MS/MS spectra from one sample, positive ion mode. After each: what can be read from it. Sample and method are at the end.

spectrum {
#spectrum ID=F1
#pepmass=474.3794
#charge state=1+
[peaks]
83.0493 : 363
97.0651 : 378
101.0599 : 465 C5H9O2+
111.0442 : 3391 C6H7O2+
111.1169 : 989 C8H15+
115.0754 : 2191 C6H11O2+
129.0547 : 1930 C6H9O3+
143.0704 : 5873 C7H11O3+
147.0654 : 718 C6H11O4+
161.0811 : 9999 C7H13O4+
243.1952 : 291
425.3056 : 207
447.3484 : 281
}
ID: The ion is C26H52NO6+. (p = 0.96). tR 699 s.

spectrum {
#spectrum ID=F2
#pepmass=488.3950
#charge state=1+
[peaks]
81.0702 : 1794 C6H9+
95.0856 : 2126 C7H11+
97.1012 : 590 C7H13+
101.0597 : 1776 C5H9O2+
107.0856 : 1152 C8H11+
109.1015 : 1514 C8H13+
111.0446 : 2074 C6H7O2+
111.1169 : 3574 C8H15+
117.0551 : 2015 C5H9O3+
121.1015 : 664 C9H13+
123.1167 : 700 C9H15+
129.0546 : 4052 C6H9O3+
135.1176 : 649 C10H15+
147.0655 : 4448 C6H11O4+
171.1382 : 9999 C10H19O2+
199.1693 : 576 C12H23O2+
255.1389 : 1670
259.1913 : 1203 C14H27O4+
421.3114 : 590
439.3237 : 590
447.3477 : 580
456.2525 : 1883
}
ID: C27H54NO6+; most likely C27H50O6 as [M+NH4]+. No structure assigned. (p = 0.94). tR 702 s.

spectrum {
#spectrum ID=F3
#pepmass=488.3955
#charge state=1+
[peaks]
81.0700 : 1849 C6H9+
83.0857 : 839 C6H11+
95.0856 : 1971 C7H11+
97.1013 : 1520 C7H13+
101.0600 : 1542 C5H9O2+
107.0857 : 1590 C8H11+
109.1014 : 1946 C8H13+
111.0443 : 1878 C6H7O2+
111.1170 : 5893 C8H15+
119.0858 : 862 C9H11+
121.1014 : 1649 C9H13+
125.0959 : 1711 C8H13O+
129.0549 : 853 C6H9O3+
133.1013 : 760 C10H13+
135.1169 : 1478 C10H15+
147.1168 : 897 C11H15+
171.1384 : 9999 C10H19O2+
199.1693 : 974 C12H23O2+
203.1277 : 4123 C10H19O4+
271.2275 : 1721 C16H31O3+
273.2050 : 887
439.3234 : 765
}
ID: The ion is C27H54NO6+. (p = 0.98). tR 708 s.

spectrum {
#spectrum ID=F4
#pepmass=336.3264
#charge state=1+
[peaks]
81.0703 : 7763 C6H9+
83.0859 : 5571 C6H11+
93.0701 : 1848 C7H9+
95.0857 : 9999 C7H11+
97.0650 : 873 C6H9O+
97.1013 : 5161 C7H13+
105.0699 : 845 C8H9+
107.0856 : 2093 C8H11+
109.1014 : 6943 C8H13+
111.1169 : 1584 C8H15+
119.0856 : 2116 C9H11+
121.1015 : 3061 C9H13+
123.1171 : 3415 C9H15+
133.1014 : 2881 C10H13+
135.1173 : 2274 C10H15+
137.1328 : 2052 C10H17+
147.1171 : 2234 C11H15+
161.1324 : 1996 C12H17+
175.1484 : 1265 C13H19+
301.2890 : 4155 C22H37+ (loss of H2O + NH3)
319.2999 : 6869 C22H39O+ (loss of NH3)
336.3269 : 3689 C22H42NO+ (precursor)
}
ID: The ion is C22H42NO+. (p = 0.99). tR 713 s.

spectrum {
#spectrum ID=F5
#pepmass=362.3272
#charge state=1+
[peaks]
75.0443 : 181 C3H7O2+
85.1012 : 75 C6H13+
88.0760 : 318 C4H10NO+
95.0851 : 55
102.0914 : 683 C5H12NO+
114.0919 : 65
120.1020 : 1671 C5H14NO2+
132.1020 : 198 C6H14NO2+
318.3003 : 203 C18H40NO3+ (loss of C2H4O)
330.2244 : 59
362.3271 : 9999 C20H44NO4+ (precursor)
}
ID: The ion is C20H44NO4+. (p = 1.00). tR 717 s.

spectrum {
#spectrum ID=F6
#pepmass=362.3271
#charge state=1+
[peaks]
75.0444 : 228 C3H7O2+
85.1015 : 72
88.0758 : 324 C4H10NO+
102.0915 : 708 C5H12NO+
114.0917 : 87 C6H12NO+
120.1021 : 1947 C5H14NO2+
132.1024 : 217 C6H14NO2+
318.3013 : 211 C18H40NO3+ (loss of C2H4O)
362.3271 : 9999 C20H44NO4+ (precursor)
}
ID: The ion is C20H44NO4+. (p = 1.00). tR 723 s.

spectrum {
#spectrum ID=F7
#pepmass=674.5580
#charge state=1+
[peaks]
81.0701 : 1632 C6H9+
85.1013 : 1460 C6H13+
93.0699 : 937 C7H9+
95.0857 : 1655 C7H11+
99.0805 : 1047 C6H11O+
107.0857 : 1186 C8H11+
109.1016 : 960 C8H13+
113.0962 : 2346 C7H13O+
121.1014 : 1844 C9H13+
123.1169 : 918 C9H15+
125.0963 : 1087 C8H13O+
139.1120 : 1512 C9H15O+
141.1277 : 1072 C9H17O+
147.1172 : 1319 C11H15+
165.1277 : 1847 C11H17O+
185.1176 : 1187 C10H17O3+
217.1432 : 1172 C11H21O4+
277.2163 : 9213 C18H29O2+
291.2311 : 1049 C19H31O2+
295.2266 : 9608 C18H31O3+
309.2423 : 9999 C19H33O3+
327.2536 : 1942 C19H35O4+
}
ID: C38H76NO8+; most likely C38H72O8 as [M+NH4]+. No structure assigned. (p = 0.97). tR 726 s.

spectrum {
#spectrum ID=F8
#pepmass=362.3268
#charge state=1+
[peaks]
75.0444 : 167 C3H7O2+
85.1013 : 90 C6H13+
88.0760 : 305 C4H10NO+
90.9767 : 193
95.0856 : 55
102.0915 : 687 C5H12NO+
114.0912 : 54
120.1021 : 1603 C5H14NO2+
132.1020 : 173 C6H14NO2+
158.9642 : 76
318.2997 : 187 C18H40NO3+ (loss of C2H4O)
362.3271 : 9999 C20H44NO4+ (precursor)
}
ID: The ion is C20H44NO4+. (p = 1.00). tR 730 s.

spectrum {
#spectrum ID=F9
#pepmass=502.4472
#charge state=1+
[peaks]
81.0702 : 933 C6H9+
87.0443 : 241
97.1015 : 276
123.1170 : 1767 C9H15+
185.1538 : 9999 C11H21O2+
502.4483 : 5590 C29H60NO5+ (precursor)
}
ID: Formula only (level 4): ion C29H60NO5+; adduct uncertain. tR 731 s.

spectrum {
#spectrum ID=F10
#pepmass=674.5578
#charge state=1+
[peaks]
81.0701 : 2248 C6H9+
85.1014 : 1224 C6H13+
93.0702 : 1385 C7H9+
95.0855 : 2563 C7H11+
97.1015 : 1437 C7H13+
107.0860 : 1218 C8H11+
113.0961 : 2159 C7H13O+
121.1016 : 2475 C9H13+
123.1171 : 1343 C9H15+
135.1172 : 1192 C10H15+
139.1120 : 2187 C9H15O+
147.1175 : 1346 C11H15+
165.1276 : 2342 C11H17O+
183.1388 : 1260 C11H19O2+
185.1169 : 1581 C10H17O3+
193.1236 : 1075 C12H17O2+
217.1436 : 2546 C11H21O4+
277.2162 : 9579 C18H29O2+
295.2268 : 6611 C18H31O3+
299.2586 : 1299 C18H35O3+
309.2423 : 9999 C19H33O3+
327.2541 : 2256 C19H35O4+
}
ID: C38H76NO8+; most likely C38H72O8 as [M+NH4]+. No structure assigned. (p = 0.96). tR 737 s.

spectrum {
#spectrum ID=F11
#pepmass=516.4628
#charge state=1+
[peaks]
81.0700 : 1321 C6H9+
87.0444 : 531 C4H7O2+
95.0856 : 1227 C7H11+
102.0917 : 395
111.1171 : 494 C8H15+
137.1326 : 2517 C10H17+
199.1695 : 9999 C12H23O2+
516.4652 : 7363 C30H62NO5+ (precursor)
}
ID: Formula C30H58O5 ([M+NH4]+), rings plus double bonds: 2. No structure assigned. tR 764 s.

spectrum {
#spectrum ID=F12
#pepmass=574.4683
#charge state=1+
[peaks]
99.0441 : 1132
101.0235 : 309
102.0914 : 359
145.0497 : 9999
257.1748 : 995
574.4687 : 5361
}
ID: No confident match or formula. tR 765 s.

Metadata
Source given for the study: environmental samples
MS platform: Q Exactive
Sample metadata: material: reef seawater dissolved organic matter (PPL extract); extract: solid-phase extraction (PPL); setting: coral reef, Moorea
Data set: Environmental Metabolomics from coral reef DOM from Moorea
